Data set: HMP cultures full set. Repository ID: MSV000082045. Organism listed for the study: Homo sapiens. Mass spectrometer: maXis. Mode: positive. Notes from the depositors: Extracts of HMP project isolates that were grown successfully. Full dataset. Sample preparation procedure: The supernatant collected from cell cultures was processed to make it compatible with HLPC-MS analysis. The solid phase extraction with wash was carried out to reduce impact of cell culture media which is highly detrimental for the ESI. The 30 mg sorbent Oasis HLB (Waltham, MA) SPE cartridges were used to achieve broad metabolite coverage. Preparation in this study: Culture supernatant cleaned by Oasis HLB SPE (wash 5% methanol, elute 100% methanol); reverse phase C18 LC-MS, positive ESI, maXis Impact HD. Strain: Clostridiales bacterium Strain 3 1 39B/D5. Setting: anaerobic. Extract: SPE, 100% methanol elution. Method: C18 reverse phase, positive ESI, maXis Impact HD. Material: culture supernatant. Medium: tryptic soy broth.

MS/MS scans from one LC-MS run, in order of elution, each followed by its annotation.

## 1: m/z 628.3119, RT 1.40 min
minor, below 10% at m/z 147.1126 [C6H15N2O2+] 314.1170 129.1022 [C6H13N2O+] 84.0802 [C5H10N+] 226.1539 [C11H20N3O2+] 245.1685 315.2009 [C14H27N4O4+] 130.0862 [C6H12NO2+] 141.1020 [C7H13N2O+] 155.0826 385.1559 [C17H25N2O8+] 105.0561 238.1154 169.0997 286.1225.
major, above 10% of base peak at m/z 628.3118 244.1654 [C11H22N3O3+] 104.0524 [C4H10NS+].
Interpretation: C27H46N7O8S+; most likely C27H45N7O8S as [M+H]+. No structure assigned. (p = 0.97).
Chance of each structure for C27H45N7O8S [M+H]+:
  CSCCC(NC(=O)C(C)NC(=O)C1CCC(=O)N1)C(=O)NC(C)C(=O)N1CCCC1C(=O)NC(CCCCN)C(=O)O (in silico) (0.20)
  none of these (0.80)

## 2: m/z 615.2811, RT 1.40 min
minor, below 10% at m/z 84.0804 [C5H10N+] 222.1257 248.1119 286.1388 [C12H20N3O5+] 360.6878 209.0916 [C10H13N2O3+] 376.1539 351.1676 [C13H27N4O5S+] 150.0574 [C5H12NO2S+] 181.0975 [C9H13N2O2+] 466.2297 195.1137 358.1398.
major, above 10% of base peak at m/z 615.2810 [C26H43N6O9S+ (precursor)] 247.1108 129.1019 [C6H13N2O+] 240.1354 369.1802.
Interpretation: C26H43N6O9S+; most likely C26H42N6O9S as [M+H]+. No structure assigned. (p = 0.94).
Chance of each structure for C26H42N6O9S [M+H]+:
  CSCCC(NC(=O)C1CCCN1C(=O)C(CCC(=O)O)NC(=O)C(CCCCN)NC(=O)C1CCC(=O)N1)C(=O)O (in silico) (0.23)
  none of these (0.77)

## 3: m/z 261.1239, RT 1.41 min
minor, below 10% at m/z 233.1290 [C13H17N2O2+ (loss of CO)] 154.0741 [C7H10N2O2+•] 147.0443 [C9H7O2+] 113.0700 [C5H9N2O+] 188.1069 [C12H14NO+ (loss of C2H3NO2)] 119.0492 [C8H7O+] 137.0782 98.0593 [C5H8NO+] 153.0664 [C7H9N2O2+] 108.0509 234.1317 91.0534 [C7H7+] 156.0840 164.0714.
major, above 10% of base peak at m/z 261.1238 [C14H17N2O3+ (precursor)] 136.0757 [C8H10NO+] 107.0488 [C7H7O+] 155.0814 [C7H11N2O2+].
Interpretation: [M+H]+ of C14H16N2O3. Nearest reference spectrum cyclo(tyrosyl-prolyl), O=C1C(Cc2ccc(O)cc2)N=C(O)C2CCCN12; the fit is partial, so an isomer is as likely.

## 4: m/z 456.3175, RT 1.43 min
minor, below 10% at m/z 228.1703 [C11H22N3O2+] 324.2271 [C17H30N3O3+] 261.1244 213.1581 [C11H21N2O2+].
major, above 10% of base peak at m/z 456.3169 [C22H42N5O5+ (precursor)] 341.2541 [C17H33N4O3+] 84.0798 [C5H10N+] 129.1013 [C6H13N2O+] 229.1542 [C11H21N2O3+] 197.1659 244.1297 116.0712 [C5H10NO2+] 86.0955 [C5H12N+] 217.1181 [C9H17N2O4+] 313.2595 [C16H33N4O2+] 183.1491 [C10H19N2O+] 342.2593 101.1061 [C5H13N2+].
Interpretation: C22H42N5O5+; most likely C22H41N5O5 as [M+H]+. No structure assigned. (p = 0.98).
Chance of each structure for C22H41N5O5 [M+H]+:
  CC(C)CC(NC(=O)C(NC(=O)C(N)CCCCN)C(C)C)C(=O)N1CCCC1C(=O)O (in silico) (0.09)
  CCC(C)C(NC(=O)C(NC(=O)C(N)CCCCN)C(C)C)C(=O)N1CCCC1C(=O)O (in silico) (0.03)
  none of these (0.88)

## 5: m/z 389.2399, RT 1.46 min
major, above 10% of base peak at m/z 86.0964 [C5H12N+] 244.1298 171.1120 [C8H15N2O2+] 270.1815 120.0800 [C8H10N+] 157.0957 [C7H13N2O2+] 147.0740 129.1012 [C6H13N2O+] 389.2390 [C17H33N4O6+ (precursor)] 219.1358 [C14H19O2+] 276.1581 [C16H22NO3+] 245.1260 [C14H17N2O2+] 229.1550 [C11H21N2O3+] 331.1633 242.1838 [C12H24N3O2+] 217.1301 130.0483 84.0796 [C5H10N+].
Interpretation: C17H33N4O6+; most likely C17H32N4O6 as [M+H]+. No structure assigned. (p = 0.98)

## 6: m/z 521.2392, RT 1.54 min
minor, below 10% at m/z 155.0808 [C7H11N2O2+] 107.0488 154.0735 233.1276 263.1319 137.0783 147.0431.
major, above 10% of base peak at m/z 261.1234 [C14H17N2O3+] 262.1265 136.0753 [C8H10NO+].
Interpretation: The ion is C28H33N4O6+. (p = 1.00)

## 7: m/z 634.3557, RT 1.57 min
minor, below 10% at m/z 84.0801 [C5H10N+] 130.0496 [C5H8NO3+] 227.1030 392.2370 130.1053 275.1382 373.2248 210.1591.
major, above 10% of base peak at m/z 244.1290 634.3563 [C30H48N7O8+ (precursor)] 129.1014 [C6H13N2O+] 147.0760 [C5H11N2O3+] 391.2337 136.0757 [C8H10NO+] 292.1658 245.1315 256.1650 [C12H22N3O3+] 343.1973 [C15H27N4O5+].
Interpretation: C30H48N7O8+; most likely C30H47N7O8 as [M+H]+. No structure assigned. (p = 0.99).
Chance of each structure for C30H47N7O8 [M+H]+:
  CC(C)C(NC(=O)C(CCCCN)NC(=O)C(N)Cc1ccc(O)cc1)C(=O)N1CCCC1C(=O)NC(CCC(N)=O)C(=O)O (in silico) (0.21)
  CC(C)C(NC(=O)C(Cc1ccc(O)cc1)NC(=O)C(N)CCCCN)C(=O)N1CCCC1C(=O)NC(CCC(N)=O)C(=O)O (in silico) (0.04)
  none of these (0.75)

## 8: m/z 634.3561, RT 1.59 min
minor, below 10% at m/z 256.1662 130.0494 [C5H8NO3+] 392.2365 84.0804 [C5H10N+] 227.1035 210.1593 373.2236 293.1675 275.1391.
major, above 10% of base peak at m/z 634.3558 [C30H48N7O8+ (precursor)] 244.1293 129.1020 [C6H13N2O+] 391.2337 147.0764 [C5H11N2O3+] 136.0758 [C8H10NO+] 245.1331 343.1974 292.1665.
Interpretation: C30H48N7O8+; most likely C30H47N7O8 as [M+H]+. No structure assigned. Likely class: Carboxylic acids and derivatives. (p = 0.99).
Chance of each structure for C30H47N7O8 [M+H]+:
  CC(C)C(NC(=O)C(CCCCN)NC(=O)C(N)Cc1ccc(O)cc1)C(=O)N1CCCC1C(=O)NC(CCC(N)=O)C(=O)O (in silico) (0.21)
  CC(C)C(NC(=O)C(Cc1ccc(O)cc1)NC(=O)C(N)CCCCN)C(=O)N1CCCC1C(=O)NC(CCC(N)=O)C(=O)O (in silico) (0.04)
  none of these (0.75)

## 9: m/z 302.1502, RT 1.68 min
minor, below 10% at m/z 146.0605 [C9H8NO+] 86.0953 [C5H12N+] 256.1409 159.0922 [C10H11N2+] 157.1324 116.0699 [C5H10NO2+] 120.0807 [C8H10N+] 132.0774 206.1008 130.0620 84.0465 118.0643 [C8H8N+] 125.0708 [C6H9N2O+] 115.0542 [C9H7+] 189.0741.
major, above 10% of base peak at m/z 302.1504 [C16H20N3O3+ (precursor)] 205.0961 [C11H13N2O2+ (loss of C5H7NO)] 188.0702 [C11H10NO2+].
Interpretation: C16H20N3O3+; most likely C16H19N3O3 as [M+H]+. No structure assigned. Likely class: Carboxylic acids and derivatives. (p = 0.92).
Chance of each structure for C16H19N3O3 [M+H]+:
  prolyltryptophan, O=C(O)C(Cc1c[nH]c2ccccc12)NC(=O)C1CCCN1 (0.41)
  none of these (0.59)

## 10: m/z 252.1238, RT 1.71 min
minor, below 10% at m/z 131.0730 117.0557 130.0648 [C9H8N+] 131.0453 105.0710 135.0794 [C9H11O+] 103.0482 118.0677 144.0818 128.0660.
major, above 10% of base peak at m/z 146.0968 [C10H12N+] 206.1174 [C12H16NO2+ (loss of CH2O2)] 192.1013 [C11H14NO2+ (loss of C2H4O2)] 207.1194 119.0724 [C8H9N+•] 120.0796 [C8H10N+] 129.0703 [C10H9+] 147.0990.
Interpretation: C13H18NO4+; most likely C13H17NO4 as [M+H]+. No structure assigned. (p = 0.95).
Chance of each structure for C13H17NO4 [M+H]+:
  COC(=O)C(C)NC(Cc1ccccc1)C(=O)O (in silico) (0.10)
  1-methyl hydrogen 3-phenyl-2(s),2'(s)-iminodipropionate, COC(=O)C(Cc1ccccc1)NC(C)C(=O)O (0.08)
  CC(CC(=O)O)NC(Cc1ccccc1)C(=O)O (in silico) (0.04)
  none of these (0.78)

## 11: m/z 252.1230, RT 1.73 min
minor, below 10% at m/z 119.0725 147.1001 135.0802 [C9H11O+] 84.0793 [C5H10N+] 131.0716 129.0704 [C10H9+] 118.0636 [C8H8N+] 193.1035 130.0633 [C9H8N+] 105.0731 131.0491.
major, above 10% of base peak at m/z 206.1173 [C12H16NO2+ (loss of CH2O2)] 146.0957 [C10H12N+] 192.1015 [C11H14NO2+ (loss of C2H4O2)] 120.0805 [C8H10N+] 252.1224 [C13H18NO4+ (precursor)] 207.1206 110.0720.
Interpretation: C13H18NO4+; most likely C13H17NO4 as [M+H]+. No structure assigned. (p = 0.98)

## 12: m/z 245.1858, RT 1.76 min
minor, below 10% at m/z 199.1811 [C11H23N2O+ (loss of CH2O2)] 84.0792 [C5H10N+] 87.0935 181.0956 212.1210 217.1363 84.0435 [C4H6NO+] 180.0944 185.1026 151.0891 184.1099 154.0726 116.0671.
major, above 10% of base peak at m/z 86.0957 [C5H12N+] 120.0810 [C8H10N+] 130.0646 [C9H8N+] 245.1875 [C12H25N2O3+ (precursor)] 132.0986.
Interpretation: C12H25N2O3+; most likely C12H24N2O3 as [M+H]+. No structure assigned. (p = 0.93)

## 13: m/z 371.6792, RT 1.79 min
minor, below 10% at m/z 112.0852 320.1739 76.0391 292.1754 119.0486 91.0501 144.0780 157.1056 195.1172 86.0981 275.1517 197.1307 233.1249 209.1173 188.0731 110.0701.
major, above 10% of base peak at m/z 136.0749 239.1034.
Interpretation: Unknown.

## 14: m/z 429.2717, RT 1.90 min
minor, below 10% at m/z 227.1768 [C17H23+] 204.1026 217.1211 123.0786 87.1001 116.0718 242.1950 316.1908 200.1865 84.0801 315.6831 183.1522 127.0851 211.1386 205.1031.
major, above 10% of base peak at m/z 203.1027 [C8H15N2O4+] 86.0956 [C5H12N+] 199.1821.
Interpretation: C20H37N4O6+; most likely C20H36N4O6 as [M+H]+. No structure assigned. Likely class: Polypeptides. (p = 0.98)

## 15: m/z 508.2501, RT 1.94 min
minor, below 10% at m/z 391.2065 [C18H27N6O4+] 437.2094 [C19H29N6O6+ (loss of C3H5NO)] 93.0447 [C5H5N2+] 136.0752 [C8H10NO+] 420.2017 111.0727 490.2393 [C22H32N7O6+ (loss of H2O)] 169.0980 327.1335 [C18H19N2O4+] 340.1975 [C15H26N5O4+] 83.0598 [C4H7N2+] 209.1034 [C9H13N4O2+] 392.2117.
major, above 10% of base peak at m/z 508.2500 [C22H34N7O7+ (precursor)] 110.0706 [C5H8N3+] 227.1142 419.2030 [C19H27N6O5+ (loss of C3H7NO2)] 86.0956 [C5H12N+].
Interpretation: C22H34N7O7+; most likely C22H33N7O7 as [M+H]+. No structure assigned. (p = 0.91).
Chance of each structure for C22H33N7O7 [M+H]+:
  CCC(C)C(NC(=O)CNC(=O)C1CCC(=O)N1)C(=O)NC(Cc1cnc[nH]1)C(=O)NC(C)C(=O)O (in silico) (0.21)
  none of these (0.79)

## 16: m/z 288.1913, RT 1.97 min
minor, below 10% at m/z 143.1166 [C7H15N2O+] 118.0849 [C5H12NO2+] 157.0970 [C7H13N2O2+] 132.1004 [C6H14NO2+] 288.1926 [C13H26N3O4+ (precursor)] 87.0978 120.0815 84.0794 130.1044 217.0796 158.1009 176.1065 217.1330 84.0428.
major, above 10% of base peak at m/z 86.0959 [C5H12N+] 129.1024 [C6H13N2O+] 171.1117 [C8H15N2O2+] 175.1066 [C7H15N2O3+].
Interpretation: C13H26N3O4+; most likely C13H25N3O4 as [M+H]+. No structure assigned. (p = 0.99).
Chance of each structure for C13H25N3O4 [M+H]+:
  Gly-Val-Leu, CC(C)CC(NC(=O)C(NC(=O)CN)C(C)C)C(=O)O (0.10)
  Gly-Leu-Val, CC(C)CC(NC(=O)CN)C(=O)NC(C(=O)O)C(C)C (0.08)
  Leu-Gly-Val, CC(C)CC(N)C(=O)NCC(=O)NC(C(=O)O)C(C)C (0.07)
  Gly-Ile-Val, CCC(C)C(NC(=O)CN)C(=O)NC(C(=O)O)C(C)C (0.06)
  Gly-Val-Ile, CCC(C)C(NC(=O)C(NC(=O)CN)C(C)C)C(=O)O (0.05)
  none of these (0.64)

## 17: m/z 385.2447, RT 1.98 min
major, above 10% of base peak at m/z 286.1768 385.2450 [C18H33N4O5+ (precursor)] 110.0712 [C5H8N3+] 363.1787 197.1293 183.1497 [C10H19N2O+] 155.0920 [C6H11N4O+] 315.1530 86.0960 [C5H12N+] 84.0444 [C4H6NO+] 266.1260 [C13H18N2O4+•] 211.1450 169.1333 [C9H17N2O+] 217.1174 [C9H17N2O4+] 363.6808 189.1230 [C8H17N2O3+] 101.0708 [C4H9N2O+] 259.1366.
Interpretation: C18H33N4O5+; most likely C18H32N4O5 as [M+H]+. No structure assigned. Likely class: Polypeptides. (p = 0.95).
Chance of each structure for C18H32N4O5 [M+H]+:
  CC(C)CC(NC(=O)C1CCCN1C(=O)C(N)C(C)C)C(=O)NCC(=O)O (in silico) (0.15)
  CCC(C)C(NC(=O)C1CCCN1C(=O)C(N)C(C)C)C(=O)NCC(=O)O (in silico) (0.04)
  none of these (0.81)

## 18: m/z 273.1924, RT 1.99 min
minor, below 10% at m/z 86.0957 [C5H12N+] 214.1456 129.1019 [C6H13N2O+] 159.0906 [C10H11N2+] 257.1694 112.0868 [C5H10N3+] 213.1613 166.0876 122.0740 238.0861 244.1602.
major, above 10% of base peak at m/z 273.1921 [C12H25N4O3+ (precursor)] 116.0708 [C5H10NO2+] 158.0925 [C6H12N3O2+] 175.1185 [C6H15N4O2+ (loss of C6H10O)] 256.1649 [C12H22N3O3+ (loss of NH3)] 84.0813 [C5H10N+] 120.0795 [C8H10N+].
Interpretation: C12H25N4O3+; most likely C12H24N4O3 as [M+H]+. No structure assigned. Likely class: Carboxylic acids and derivatives. (p = 0.98).
Chance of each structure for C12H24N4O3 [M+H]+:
  Arg-C6:0, CCCCCC(=O)NC(CCCNC(=N)N)C(=O)O (in silico) (0.13)
  none of these (0.87)

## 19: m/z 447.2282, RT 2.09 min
minor, below 10% at m/z 181.0968 [C9H13N2O2+] 317.1914 110.0719 129.1014 [C6H13N2O+] 343.1900 184.1521 84.0809 [C5H10N+] 102.0547 [C4H8NO2+].
major, above 10% of base peak at m/z 447.2281 [C19H35N4O6S+ (precursor)] 316.1865 [C14H26N3O5+] 342.1854 [C16H28N3O3S+] 86.0963 [C5H12N+] 104.0526 [C4H10NS+] 183.1493 [C10H19N2O+] 229.1007 201.1061 [C9H17N2OS+] 211.1423 [C11H19N2O2+] 219.1358.
Interpretation: C19H35N4O6S+; most likely C19H34N4O6S as [M+H]+. No structure assigned. (p = 0.99).
Chance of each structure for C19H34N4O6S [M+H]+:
  CSCCC(N)C(=O)N1CCCC1C(=O)NC(CC(C)C)C(=O)NC(CO)C(=O)O (in silico) (0.08)
  CCC(C)C(NC(=O)C1CCCN1C(=O)C(N)CCSC)C(=O)NC(CO)C(=O)O (in silico) (0.07)
  none of these (0.85)

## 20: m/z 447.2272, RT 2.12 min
minor, below 10% at m/z 419.7205 129.1025 [C6H13N2O+] 247.1115 [C10H19N2O3S+].
major, above 10% of base peak at m/z 447.2262 [C19H35N4O6S+ (precursor)] 316.1866 342.1843 [C16H28N3O3S+] 86.0963 [C5H12N+] 104.0522 [C4H10NS+] 183.1489 [C10H19N2O+] 229.0994 211.1444 [C11H19N2O2+] 201.1040 [C9H17N2OS+] 110.0698 [C5H8N3+] 219.1358 379.6872 317.1918 181.0952 [C9H13N2O2+] 84.0795 [C5H10N+].
Interpretation: C19H35N4O6S+; most likely C19H34N4O6S as [M+H]+. No structure assigned. (p = 0.98).
Chance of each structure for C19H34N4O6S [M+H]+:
  CSCCC(N)C(=O)N1CCCC1C(=O)NC(CC(C)C)C(=O)NC(CO)C(=O)O (in silico) (0.08)
  CCC(C)C(NC(=O)C1CCCN1C(=O)C(N)CCSC)C(=O)NC(CO)C(=O)O (in silico) (0.07)
  none of these (0.85)

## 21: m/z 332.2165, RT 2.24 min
minor, below 10% at m/z 118.0852 [C5H12NO2+] 216.1402 173.1275 [C8H17N2O2+] 220.1350 201.1207 197.1262 [C10H17N2O2+] 129.1013 [C6H13N2O+] 213.1594 [C11H21N2O2+] 231.1643 314.2063 [C15H28N3O4+ (loss of H2O)] 332.2161 [C15H30N3O5+ (precursor)] 142.1217 [C8H16NO+].
major, above 10% of base peak at m/z 86.0956 [C5H12N+] 219.1327 [C9H19N2O4+] 215.1378 [C10H19N2O3+] 187.1430 [C9H19N2O2+] 185.1646 [C10H21N2O+] 120.0796 [C8H10N+].
Interpretation: C15H30N3O5+; most likely C15H29N3O5 as [M+H]+. No structure assigned. (p = 1.00)

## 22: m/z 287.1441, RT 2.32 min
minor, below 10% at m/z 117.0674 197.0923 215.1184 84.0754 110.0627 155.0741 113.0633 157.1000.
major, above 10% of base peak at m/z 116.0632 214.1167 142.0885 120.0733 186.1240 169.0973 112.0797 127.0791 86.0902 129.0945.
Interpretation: No confident match or formula.

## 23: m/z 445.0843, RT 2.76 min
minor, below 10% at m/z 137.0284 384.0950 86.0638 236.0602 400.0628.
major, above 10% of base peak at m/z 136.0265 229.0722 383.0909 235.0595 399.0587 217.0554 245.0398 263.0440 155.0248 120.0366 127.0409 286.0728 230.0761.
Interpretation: Unknown.

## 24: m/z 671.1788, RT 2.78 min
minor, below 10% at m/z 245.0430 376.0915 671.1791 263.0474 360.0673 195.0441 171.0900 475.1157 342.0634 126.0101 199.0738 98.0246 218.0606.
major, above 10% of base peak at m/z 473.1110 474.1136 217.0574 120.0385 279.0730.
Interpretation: Unknown.

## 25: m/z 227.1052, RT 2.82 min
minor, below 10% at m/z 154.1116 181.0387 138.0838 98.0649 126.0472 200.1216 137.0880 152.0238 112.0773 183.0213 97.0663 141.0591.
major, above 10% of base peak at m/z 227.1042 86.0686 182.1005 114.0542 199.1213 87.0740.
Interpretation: Unassigned.

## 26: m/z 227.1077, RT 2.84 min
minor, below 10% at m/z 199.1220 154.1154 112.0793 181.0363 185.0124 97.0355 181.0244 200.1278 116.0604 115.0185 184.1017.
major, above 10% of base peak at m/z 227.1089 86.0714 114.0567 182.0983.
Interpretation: No annotation.

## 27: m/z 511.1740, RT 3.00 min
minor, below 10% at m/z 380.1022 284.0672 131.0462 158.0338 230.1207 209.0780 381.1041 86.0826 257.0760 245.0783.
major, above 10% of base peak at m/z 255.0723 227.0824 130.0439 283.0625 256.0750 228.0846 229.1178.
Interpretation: Not annotated.

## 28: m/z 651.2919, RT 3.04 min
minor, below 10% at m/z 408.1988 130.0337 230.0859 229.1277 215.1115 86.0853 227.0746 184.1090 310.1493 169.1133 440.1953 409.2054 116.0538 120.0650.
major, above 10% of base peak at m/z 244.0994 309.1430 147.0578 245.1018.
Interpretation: Unassigned.

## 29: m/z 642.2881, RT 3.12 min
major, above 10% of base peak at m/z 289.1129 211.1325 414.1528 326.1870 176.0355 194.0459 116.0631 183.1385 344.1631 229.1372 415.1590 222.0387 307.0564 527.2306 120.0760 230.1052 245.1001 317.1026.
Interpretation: Not annotated.
